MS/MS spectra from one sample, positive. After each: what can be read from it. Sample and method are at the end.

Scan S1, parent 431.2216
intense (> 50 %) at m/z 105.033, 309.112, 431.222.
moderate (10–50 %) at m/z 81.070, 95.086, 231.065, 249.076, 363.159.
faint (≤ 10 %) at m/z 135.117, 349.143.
The ion is C28H31O4+. Confidence 0.95. tR 7.1 min.
Peaks:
- 81.070: C6H9+
- 95.086: C7H11+
- 105.033: C7H5O+
- 231.065: C13H11O4+
- 309.112: C19H17O4+ (loss of C9H14)
- 349.143: C22H21O4+ (loss of C6H10)
- 363.159: C23H23O4+ (loss of C5H8)
- 431.222: precursor

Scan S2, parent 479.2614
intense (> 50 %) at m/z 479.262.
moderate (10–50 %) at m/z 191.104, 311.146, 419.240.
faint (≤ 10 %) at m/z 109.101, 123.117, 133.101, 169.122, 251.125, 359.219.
Likely formula C24H40O8 ([M+Na]+, ion C24H40NaO8+). Confidence 0.99. tR 7.1 min.
Peaks:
- 109.101: C8H13+
- 123.117: C9H15+
- 133.101: C10H13+
- 169.122: C10H17O2+
- 191.104: C10H16NaO2+
- 251.125: C12H20NaO4+
- 311.146: C14H24NaO6+ (loss of C10H16O2)
- 359.219: C20H32NaO4+ (loss of C4H8O4)
- 419.240: C22H36NaO6+ (loss of C2H4O2)
- 479.262: precursor

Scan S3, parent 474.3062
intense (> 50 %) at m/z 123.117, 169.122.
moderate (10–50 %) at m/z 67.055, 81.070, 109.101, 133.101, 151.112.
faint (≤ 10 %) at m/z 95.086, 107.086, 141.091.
Likely formula C24H40O8 ([M+NH4]+, ion C24H44NO8+). Confidence 0.99. tR 7.1 min.
Peaks:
- 67.055: C5H7+
- 81.070: C6H9+
- 95.086: C7H11+
- 107.086: C8H11+
- 109.101: C8H13+
- 123.117: C9H15+
- 133.101: C10H13+
- 141.091: C8H13O2+
- 151.112: C10H15O+
- 169.122: C10H17O2+

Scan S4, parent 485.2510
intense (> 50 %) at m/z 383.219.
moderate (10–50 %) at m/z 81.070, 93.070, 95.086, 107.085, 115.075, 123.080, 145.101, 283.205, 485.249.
Likely formula C26H38O7 ([M+Na]+, ion C26H38NaO7+). Confidence 0.97. tR 7.1 min.
Ranked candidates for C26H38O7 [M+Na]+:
- C=CC(=C)CCC1(C)C(C)CCC23C(OC(C)=O)OC(OC(C)=O)C2CC(OC(C)=O)CC13 (0.26)
- CC(=O)OC1C=C(C)C2C3CC(C)=CCCC(C)(OC(C)=O)C(O3)C2C1C(C)(C)OC(C)=O (0.05)
- not listed (0.69)
Peaks:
- 81.070: C6H9+
- 93.070: C7H9+
- 95.086: C7H11+
- 107.085: C8H11+
- 115.075: C6H11O2+
- 123.080: C8H11O+
- 145.101: C11H13+
- 283.205: C20H27O+
- 383.219: C22H32NaO4+ (loss of C4H6O3)
- 485.249: precursor

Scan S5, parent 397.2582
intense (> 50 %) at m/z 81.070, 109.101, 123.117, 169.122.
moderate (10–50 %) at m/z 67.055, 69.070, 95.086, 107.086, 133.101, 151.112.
The ion is C22H37O6+. Confidence 0.98. tR 7.1 min.
Peaks:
- 67.055: C5H7+
- 69.070: C5H9+
- 81.070: C6H9+
- 95.086: C7H11+
- 107.086: C8H11+
- 109.101: C8H13+
- 123.117: C9H15+
- 133.101: C10H13+
- 151.112: C10H15O+
- 169.122: C10H17O2+

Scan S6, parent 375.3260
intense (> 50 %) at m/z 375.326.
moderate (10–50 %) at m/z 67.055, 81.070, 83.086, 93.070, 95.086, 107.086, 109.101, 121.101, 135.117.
The ion is C25H43O2+. Confidence 1.00. tR 7.1 min.
Peaks:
- 67.055: C5H7+
- 81.070: C6H9+
- 83.086: C6H11+
- 93.070: C7H9+
- 95.086: C7H11+
- 107.086: C8H11+
- 109.101: C8H13+
- 375.326: precursor

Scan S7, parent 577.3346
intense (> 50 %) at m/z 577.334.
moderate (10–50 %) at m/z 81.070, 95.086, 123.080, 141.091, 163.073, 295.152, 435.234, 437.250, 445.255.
Likely formula C30H50O9 ([M+Na]+, ion C30H50NaO9+). Confidence 0.92. tR 7.1 min.
Peaks:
- 81.070: C6H9+
- 95.086: C7H11+
- 123.080: C8H11O+
- 141.091: C8H13O2+
- 163.073: C8H12NaO2+
- 295.152: C14H24NaO5+
- 435.234: C22H36NaO7+ (loss of C8H14O2)
- 437.250: C22H38NaO7+ (loss of C8H12O2)
- 445.255: C24H38NaO6+ (loss of C6H12O3)
- 577.334: precursor

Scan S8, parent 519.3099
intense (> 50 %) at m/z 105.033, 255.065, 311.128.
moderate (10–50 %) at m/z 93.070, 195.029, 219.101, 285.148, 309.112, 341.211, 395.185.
The ion is C33H43O5+. Confidence 0.92. tR 7.2 min.
Peaks:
- 93.070: C7H9+
- 105.033: C7H5O+
- 195.029: C9H7O5+
- 219.101: C13H15O3+
- 255.065: C15H11O4+
- 285.148: C18H21O3+
- 309.112: C19H17O4+
- 311.128: C19H19O4+
- 341.211: C22H29O3+ (loss of C11H14O2)
- 395.185: C24H27O5+ (loss of C9H16)

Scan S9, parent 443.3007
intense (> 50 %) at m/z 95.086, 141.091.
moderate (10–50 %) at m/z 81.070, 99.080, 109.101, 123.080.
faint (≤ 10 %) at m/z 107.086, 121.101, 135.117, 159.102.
The ion is C24H43O7+. Confidence 0.98. tR 7.2 min.
Peaks:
- 81.070: C6H9+
- 95.086: C7H11+
- 99.080: C6H11O+
- 107.086: C8H11+
- 109.101: C8H13+
- 123.080: C8H11O+
- 141.091: C8H13O2+
- 159.102: C8H15O3+

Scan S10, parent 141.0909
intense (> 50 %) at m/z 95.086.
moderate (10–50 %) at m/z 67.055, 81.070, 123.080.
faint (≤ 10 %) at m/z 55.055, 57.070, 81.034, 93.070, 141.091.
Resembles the [M+H]+ spectrum of FA 9:2 (m/z 155.1067); the precursor differs by -CH2. Likely C8H12O2, observed as [M+H]+. Most simply one CH2 fewer (demethylated form or lower homolog), position undetermined. The formula is firmer than the structure. Possibly an in-source product of S9. tR 7.2 min.
Peaks:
- 55.055: C4H7+ (loss of C4H6O2)
- 57.070: C4H9+ (loss of C4H4O2)
- 67.055: C5H7+ (loss of C3H6O2)
- 81.034: C5H5O+ (loss of C3H8O)
- 81.070: C6H9+ (loss of C2H4O2)
- 93.070: C7H9+ (loss of CH4O2)
- 95.086: C7H11+ (loss of CH2O2)
- 123.080: C8H11O+ (loss of H2O)
- 141.091: precursor

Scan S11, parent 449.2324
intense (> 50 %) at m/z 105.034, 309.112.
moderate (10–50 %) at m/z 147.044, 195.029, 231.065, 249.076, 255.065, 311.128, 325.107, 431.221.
The ion is C28H33O5+. Confidence 0.99. tR 7.2 min.
Peaks:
- 105.034: C7H5O+
- 147.044: C9H7O2+
- 195.029: C9H7O5+
- 231.065: C13H11O4+
- 249.076: C13H13O5+
- 255.065: C15H11O4+ (loss of C13H22O)
- 309.112: C19H17O4+ (loss of C9H16O)
- 311.128: C19H19O4+ (loss of C9H14O)
- 325.107: C19H17O5+ (loss of C9H16)
- 431.221: C28H31O4+ (loss of H2O)

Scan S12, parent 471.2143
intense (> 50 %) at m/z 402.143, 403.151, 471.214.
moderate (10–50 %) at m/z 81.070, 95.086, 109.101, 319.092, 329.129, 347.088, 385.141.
Likely formula C28H32O5 ([M+Na]+, ion C28H32NaO5+). Confidence 0.96. tR 7.2 min.
Peaks:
- 81.070: C6H9+
- 95.086: C7H11+
- 109.101: C8H13+
- 347.088: C19H16NaO5+ (loss of C9H16)
- 385.141: C23H22NaO4+ (loss of C5H10O)
- 402.143: C23H23NaO5+•
- 403.151: C23H24NaO5+ (loss of C5H8)
- 471.214: precursor

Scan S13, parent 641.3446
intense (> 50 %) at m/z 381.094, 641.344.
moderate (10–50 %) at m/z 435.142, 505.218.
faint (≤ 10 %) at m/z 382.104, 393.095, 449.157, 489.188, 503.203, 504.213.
Likely formula C38H50O7 ([M+Na]+, ion C38H50NaO7+). Confidence 0.95. tR 7.3 min.
Peaks:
- 381.094: C19H18NaO7+
- 393.095: C20H18NaO7+
- 435.142: C23H24NaO7+
- 489.188: C27H30NaO7+ (loss of C11H20)
- 503.203: C28H32NaO7+ (loss of C10H18)
- 505.218: C28H34NaO7+ (loss of C10H16)
- 641.344: precursor

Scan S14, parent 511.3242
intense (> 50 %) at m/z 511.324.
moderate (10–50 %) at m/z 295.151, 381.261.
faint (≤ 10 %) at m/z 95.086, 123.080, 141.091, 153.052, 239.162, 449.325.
Likely formula C26H48O8 ([M+Na]+, ion C26H48NaO8+). Confidence 0.99. tR 7.3 min.
Peaks:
- 153.052: C6H10NaO3+
- 239.162: C12H24NaO3+
- 295.151: C14H24NaO5+
- 381.261: C20H38NaO5+ (loss of C6H10O3)
- 511.324: precursor

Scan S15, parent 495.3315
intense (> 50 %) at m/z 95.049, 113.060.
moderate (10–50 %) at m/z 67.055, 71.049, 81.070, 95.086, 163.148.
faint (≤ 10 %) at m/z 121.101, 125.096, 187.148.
The ion is C28H47O7+. Confidence 0.91. tR 7.3 min.
Peaks:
- 67.055: C5H7+
- 71.049: C4H7O+
- 81.070: C6H9+
- 95.049: C6H7O+
- 95.086: C7H11+
- 113.060: C6H9O2+
- 125.096: C8H13O+
- 163.148: C12H19+
- 187.148: C14H19+

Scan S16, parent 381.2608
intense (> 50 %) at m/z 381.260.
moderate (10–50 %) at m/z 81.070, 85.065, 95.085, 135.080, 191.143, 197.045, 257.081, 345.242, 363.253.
The ion is C20H38NaO5+. This ion alone may not settle the call. Confidence 0.92. tR 7.3 min.
Peaks:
- 81.070: C6H9+
- 85.065: C5H9O+
- 95.085: C7H11+
- 135.080: C9H11O+
- 191.143: C13H19O+ (loss of C7H19NaO4)
- 381.260: precursor

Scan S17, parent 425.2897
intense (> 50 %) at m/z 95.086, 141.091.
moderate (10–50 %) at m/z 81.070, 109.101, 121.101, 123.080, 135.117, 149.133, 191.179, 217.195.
The ion is C24H41O6+. Confidence 0.98. tR 7.4 min.
Peaks:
- 81.070: C6H9+
- 95.086: C7H11+
- 109.101: C8H13+
- 123.080: C8H11O+
- 141.091: C8H13O2+
- 149.133: C11H17+
- 191.179: C14H23+
- 217.195: C16H25+

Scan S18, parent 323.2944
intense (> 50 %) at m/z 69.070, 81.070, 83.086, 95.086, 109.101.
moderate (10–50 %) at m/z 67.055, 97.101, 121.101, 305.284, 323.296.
The ion is C21H39O2+. Confidence 1.00. tR 7.5 min.
Peaks:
- 67.055: C5H7+
- 69.070: C5H9+
- 81.070: C6H9+
- 83.086: C6H11+
- 95.086: C7H11+
- 97.101: C7H13+
- 109.101: C8H13+
- 305.284: C21H37O+ (loss of H2O)
- 323.296: precursor

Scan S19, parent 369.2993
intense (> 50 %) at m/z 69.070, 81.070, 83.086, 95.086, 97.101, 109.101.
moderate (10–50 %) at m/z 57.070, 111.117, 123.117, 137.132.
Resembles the [M+H-H2O]+ spectrum of MG 18:1 (m/z 339.2894); the precursor differs by +CH2O. That gives C22H41O4+. Treat the relationship as a lead only. tR 7.5 min.
Peaks:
- 57.070: C4H9+
- 69.070: C5H9+
- 81.070: C6H9+
- 83.086: C6H11+
- 95.086: C7H11+
- 97.101: C7H13+
- 109.101: C8H13+
- 111.117: C8H15+
- 123.117: C9H15+
- 137.132: C10H17+

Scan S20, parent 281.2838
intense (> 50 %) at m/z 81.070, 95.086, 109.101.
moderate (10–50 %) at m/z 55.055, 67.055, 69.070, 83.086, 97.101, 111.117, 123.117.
The ion is C19H37O+. Confidence 1.00. tR 7.5 min.
Peaks:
- 55.055: C4H7+
- 67.055: C5H7+
- 69.070: C5H9+
- 81.070: C6H9+
- 83.086: C6H11+ (loss of C13H26O)
- 95.086: C7H11+ (loss of C12H26O)
- 97.101: C7H13+ (loss of C12H24O)
- 109.101: C8H13+ (loss of C11H24O)
- 111.117: C8H15+ (loss of C11H22O)
- 123.117: C9H15+ (loss of C10H22O)

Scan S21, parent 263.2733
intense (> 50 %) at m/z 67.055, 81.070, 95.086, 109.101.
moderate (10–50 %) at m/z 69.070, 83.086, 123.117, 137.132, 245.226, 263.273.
The ion is C19H35+. Confidence 0.99. tR 7.5 min.
Peaks:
- 67.055: C5H7+ (loss of C14H28)
- 69.070: C5H9+ (loss of C14H26)
- 81.070: C6H9+ (loss of C13H26)
- 83.086: C6H11+ (loss of C13H24)
- 95.086: C7H11+ (loss of C12H24)
- 109.101: C8H13+ (loss of C11H22)
- 123.117: C9H15+ (loss of C10H20)
- 137.132: C10H17+ (loss of C9H18)
- 263.273: precursor

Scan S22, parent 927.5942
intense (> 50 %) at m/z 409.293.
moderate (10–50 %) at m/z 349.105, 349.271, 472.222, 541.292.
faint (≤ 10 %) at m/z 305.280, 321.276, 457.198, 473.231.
Unassigned. tR 7.5 min.

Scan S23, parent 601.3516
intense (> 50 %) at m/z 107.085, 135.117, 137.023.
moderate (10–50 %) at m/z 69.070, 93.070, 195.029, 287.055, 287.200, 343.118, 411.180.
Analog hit: 30-epicambogin | CC(C)=CCC1CC23CC(CC=C(C)C)C(C)(C)C(CC=C(C)C)(C(=O)C(C(=O)c4ccc(O)c(O)c4)=C2OC1(C)C)C3=O | [M+H-H2O]+ | delta +15.9949 | +O. Ion formula C38H49O6+. Probably an extra oxygen (hydroxylated or oxidized form); the site is not known. The link is tentative. tR 7.5 min.
Peaks:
- 69.070: C5H9+
- 93.070: C7H9+
- 107.085: C8H11+
- 137.023: C7H5O3+
- 195.029: C9H7O5+
- 287.055: C15H11O6+
- 287.200: C19H27O2+
- 343.118: C19H19O6+
- 411.180: C24H27O6+ (loss of C14H22)

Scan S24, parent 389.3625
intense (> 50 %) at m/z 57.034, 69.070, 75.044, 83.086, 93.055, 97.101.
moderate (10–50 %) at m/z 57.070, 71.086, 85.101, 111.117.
Likely formula C23H48O4 ([M+H]+, ion C23H49O4+). Confidence 0.99. tR 7.5 min.
Ranked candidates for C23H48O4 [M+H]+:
- 1-O-(2R-hydroxy-eicosanyl)-glycerol, CCCCCCCCCCCCCCCCCCC(O)COCC(O)CO (0.18)
- not listed (0.82)
Peaks:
- 57.034: C3H5O+
- 57.070: C4H9+
- 69.070: C5H9+
- 71.086: C5H11+
- 75.044: C3H7O2+
- 83.086: C6H11+
- 85.101: C6H13+
- 93.055: C3H9O3+
- 97.101: C7H13+
- 111.117: C8H15+

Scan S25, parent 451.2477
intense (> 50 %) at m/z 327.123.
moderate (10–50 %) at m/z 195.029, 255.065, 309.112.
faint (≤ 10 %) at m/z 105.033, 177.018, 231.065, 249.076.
Tentative composition C28H35O5+. Confidence 0.86. tR 7.6 min.
Peaks:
- 105.033: C7H5O+
- 177.018: C9H5O4+
- 195.029: C9H7O5+
- 231.065: C13H11O4+
- 249.076: C13H13O5+
- 255.065: C15H11O4+ (loss of C13H24O)
- 309.112: C19H17O4+ (loss of C9H18O)
- 327.123: C19H19O5+ (loss of C9H16)

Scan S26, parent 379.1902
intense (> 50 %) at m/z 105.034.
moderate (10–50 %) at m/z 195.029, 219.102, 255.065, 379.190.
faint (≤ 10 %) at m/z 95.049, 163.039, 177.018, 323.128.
Likely formula C24H26O4 ([M+H]+, ion C24H27O4+). Confidence 0.78. tR 7.6 min.
Peaks:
- 105.034: C7H5O+
- 177.018: C9H5O4+
- 219.102: C13H15O3+ (loss of C11H12O)
- 255.065: C15H11O4+ (loss of C9H16)
- 379.190: precursor

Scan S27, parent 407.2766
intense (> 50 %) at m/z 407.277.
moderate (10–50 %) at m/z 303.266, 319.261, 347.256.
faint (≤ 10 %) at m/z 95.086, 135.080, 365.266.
Likely formula C22H40O5 ([M+Na]+, ion C22H40NaO5+). Confidence 0.95. tR 7.6 min.
Peaks:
- 303.266: C19H36NaO+ (loss of C3H4O4)
- 319.261: C19H36NaO2+ (loss of C3H4O3)
- 347.256: C20H36NaO3+ (loss of C2H4O2)
- 407.277: precursor

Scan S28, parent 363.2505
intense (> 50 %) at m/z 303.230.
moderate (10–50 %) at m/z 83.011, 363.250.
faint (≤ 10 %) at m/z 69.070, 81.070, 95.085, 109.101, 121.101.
Likely formula C20H36O4 ([M+Na]+, ion C20H36NaO4+). Confidence 0.98. tR 7.6 min.
Ranked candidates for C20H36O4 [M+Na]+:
- 8-acetyloxyoctadec-9-enoic acid, CCCCCCCCC=CC(CCCCCCC(=O)O)OC(C)=O (0.12)
- 10-acetyloxyoctadec-8-enoic acid, CCCCCCCCC(C=CCCCCCCC(=O)O)OC(C)=O (0.05)
- 11-acetyloxyoctadec-9-enoic acid, CCCCCCCC(C=CCCCCCCCC(=O)O)OC(C)=O (0.04)
- 12-acetyloxyoctadec-9-enoic acid, CCCCCCC(CC=CCCCCCCCC(=O)O)OC(C)=O (0.03)
- not listed (0.76)
Peaks:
- 81.070: C6H9+
- 83.011: C2H4NaO2+
- 95.085: C7H11+
- 303.230: C18H32NaO2+ (loss of C2H4O2)
- 363.250: precursor

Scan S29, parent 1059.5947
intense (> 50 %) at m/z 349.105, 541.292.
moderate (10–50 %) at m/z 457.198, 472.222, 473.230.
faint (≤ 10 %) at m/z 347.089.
No annotation. tR 7.6 min.

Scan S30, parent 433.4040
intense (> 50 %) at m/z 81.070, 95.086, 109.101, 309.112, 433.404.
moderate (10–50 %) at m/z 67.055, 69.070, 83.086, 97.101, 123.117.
The ion is C29H53O2+. Confidence 1.00. tR 7.6 min.
Peaks:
- 67.055: C5H7+
- 69.070: C5H9+
- 81.070: C6H9+
- 83.086: C6H11+
- 95.086: C7H11+
- 97.101: C7H13+
- 109.101: C8H13+
- 123.117: C9H15+
- 433.404: precursor

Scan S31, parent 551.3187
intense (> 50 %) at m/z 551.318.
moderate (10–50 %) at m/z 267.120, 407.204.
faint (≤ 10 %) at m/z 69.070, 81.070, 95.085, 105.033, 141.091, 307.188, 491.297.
Likely formula C28H48O9 ([M+Na]+, ion C28H48NaO9+). Confidence 0.98. tR 7.7 min.
Peaks:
- 69.070: C5H9+
- 81.070: C6H9+
- 95.085: C7H11+
- 105.033: C7H5O+
- 141.091: C8H13O2+
- 267.120: C12H20NaO5+
- 307.188: C16H28NaO4+
- 407.204: C20H32NaO7+ (loss of C8H16O2)
- 491.297: C26H44NaO7+ (loss of C2H4O2)
- 551.318: precursor

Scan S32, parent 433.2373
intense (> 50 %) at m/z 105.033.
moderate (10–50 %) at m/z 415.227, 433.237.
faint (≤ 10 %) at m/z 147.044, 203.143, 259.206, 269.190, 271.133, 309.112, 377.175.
The ion is C28H33O4+. Confidence 0.99. tR 7.7 min.
Peaks:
- 105.033: C7H5O+
- 147.044: C9H7O2+
- 203.143: C14H19O+
- 259.206: C18H27O+ (loss of C10H6O3)
- 269.190: C19H25O+ (loss of C9H8O3)
- 271.133: C17H19O3+ (loss of C11H14O)
- 309.112: C19H17O4+ (loss of C9H16)
- 377.175: C24H25O4+ (loss of C4H8)
- 415.227: C28H31O3+ (loss of H2O)
- 433.237: precursor

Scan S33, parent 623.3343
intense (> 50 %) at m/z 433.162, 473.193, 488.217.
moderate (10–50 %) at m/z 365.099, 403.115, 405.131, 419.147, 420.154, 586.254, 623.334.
Likely formula C38H48O6 ([M+Na]+, ion C38H48NaO6+). Confidence 0.99. tR 7.7 min.
Peaks:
- 365.099: C19H18NaO6+
- 403.115: C22H20NaO6+
- 405.131: C22H22NaO6+
- 419.147: C23H24NaO6+
- 420.154: C23H25NaO6+•
- 433.162: C24H26NaO6+ (loss of C14H22)
- 473.193: C27H30NaO6+ (loss of C11H18)
- 488.217: C28H33NaO6+•
- 623.334: precursor

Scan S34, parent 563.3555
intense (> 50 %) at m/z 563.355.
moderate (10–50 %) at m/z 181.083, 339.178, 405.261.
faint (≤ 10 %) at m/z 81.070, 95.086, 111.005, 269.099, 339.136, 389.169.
Likely formula C30H52O8 ([M+Na]+, ion C30H52NaO8+). Confidence 0.96. tR 7.8 min.
Peaks:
- 81.070: C6H9+
- 181.083: C8H14NaO3+
- 269.099: C11H18NaO6+
- 339.178: C16H28NaO6+
- 405.261: C22H38NaO5+ (loss of C8H14O3)
- 563.355: precursor

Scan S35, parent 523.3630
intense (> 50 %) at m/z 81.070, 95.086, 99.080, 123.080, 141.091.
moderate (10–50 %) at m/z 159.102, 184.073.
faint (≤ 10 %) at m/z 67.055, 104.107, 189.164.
Formula only (level 4): ion C30H51O7+; adduct uncertain. tR 7.8 min.
Peaks:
- 67.055: C5H7+
- 81.070: C6H9+
- 95.086: C7H11+
- 99.080: C6H11O+
- 123.080: C8H11O+
- 141.091: C8H13O2+
- 159.102: C8H15O3+
- 184.073: C9H12O4+•
- 189.164: C14H21+

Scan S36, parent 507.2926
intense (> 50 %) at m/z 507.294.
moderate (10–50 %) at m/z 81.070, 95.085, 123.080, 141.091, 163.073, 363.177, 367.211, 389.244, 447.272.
Likely formula C26H44O8 ([M+Na]+, ion C26H44NaO8+). Confidence 0.98. tR 7.8 min.
Peaks:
- 81.070: C6H9+
- 95.085: C7H11+
- 123.080: C8H11O+
- 141.091: C8H13O2+
- 163.073: C8H12NaO2+
- 363.177: C18H28NaO6+ (loss of C8H16O2)
- 367.211: C20H31O6+ (loss of C6H13NaO2)
- 447.272: C24H40NaO6+ (loss of C2H4O2)
- 507.294: precursor

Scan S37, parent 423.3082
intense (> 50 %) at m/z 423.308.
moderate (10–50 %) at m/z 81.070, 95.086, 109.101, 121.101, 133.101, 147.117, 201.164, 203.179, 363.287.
The ion is C23H44NaO5+. This ion alone may not settle the call. Confidence 0.92. tR 7.8 min.
Peaks:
- 81.070: C6H9+
- 95.086: C7H11+
- 109.101: C8H13+
- 133.101: C10H13+
- 147.117: C11H15+
- 201.164: C15H21+
- 203.179: C15H23+
- 363.287: C21H40NaO3+ (loss of C2H4O2)
- 423.308: precursor

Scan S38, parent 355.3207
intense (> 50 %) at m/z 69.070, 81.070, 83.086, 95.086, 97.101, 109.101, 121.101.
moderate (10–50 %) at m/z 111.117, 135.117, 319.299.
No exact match. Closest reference: FA 22:1 ([M+H]+ 339.3258), shifted by +15.9949 (+O). Ion C22H43O3+, neutral C22H42O3. Likely change: an extra oxygen (hydroxylated or oxidized form). The link is tentative. tR 7.8 min.
Peaks:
- 69.070: C5H9+
- 81.070: C6H9+
- 83.086: C6H11+
- 95.086: C7H11+
- 97.101: C7H13+
- 109.101: C8H13+
- 111.117: C8H15+
- 319.299: C22H39O+ (loss of 2 H2O)

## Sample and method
Source given for the study: environmental samples
Mass spectrometer: Q Exactive
Method: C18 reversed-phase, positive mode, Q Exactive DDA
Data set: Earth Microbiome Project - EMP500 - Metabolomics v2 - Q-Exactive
